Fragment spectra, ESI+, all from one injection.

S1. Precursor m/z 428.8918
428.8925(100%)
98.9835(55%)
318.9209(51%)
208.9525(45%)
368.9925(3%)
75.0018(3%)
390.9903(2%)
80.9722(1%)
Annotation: Ion formula C9H16Cl6O4P+; adduct and structure open. Likely class: Organic phosphoric acids and derivatives. (p = 1.00). RT = 44 s.
Annotated peaks: m/z 208.9525 C3H8Cl2O4P+ | m/z 428.8925 C9H16Cl6O4P+ precursor

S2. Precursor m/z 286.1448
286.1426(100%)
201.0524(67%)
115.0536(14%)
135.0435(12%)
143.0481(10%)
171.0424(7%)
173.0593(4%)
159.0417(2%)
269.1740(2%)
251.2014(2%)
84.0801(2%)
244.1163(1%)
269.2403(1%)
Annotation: Neutral formula C17H19NO3 ([M+H]+); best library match Piperine, SMILES C1CCCN(C(=O)C=CC=Cc2ccc3c(c2)OCO3)C1. RT = 36 s.
Annotated peaks: m/z 84.0801 C5H10N+ tetrahydropyridinium (piperidine type) | m/z 115.0536 C9H7+ (loss of C8H13NO3) | m/z 135.0435 C8H7O2+ (loss of C9H13NO) | m/z 143.0481 C10H7O+ (loss of C7H13NO2) | m/z 173.0593 C11H9O2+ (piece *C=CC=Cc1ccc2c(c1)OCO2) | m/z 286.1426 C17H20NO3+ precursor

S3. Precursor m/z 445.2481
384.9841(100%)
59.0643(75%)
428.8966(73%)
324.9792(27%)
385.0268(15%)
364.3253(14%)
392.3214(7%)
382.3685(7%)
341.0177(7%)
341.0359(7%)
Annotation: Unassigned. RT = 48 s

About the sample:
Species: Homo sapiens
Run details: material: plasma
Project: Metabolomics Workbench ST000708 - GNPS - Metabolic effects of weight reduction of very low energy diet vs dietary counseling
Tags: Metabolomics Workbench, ST000708, MS analysis
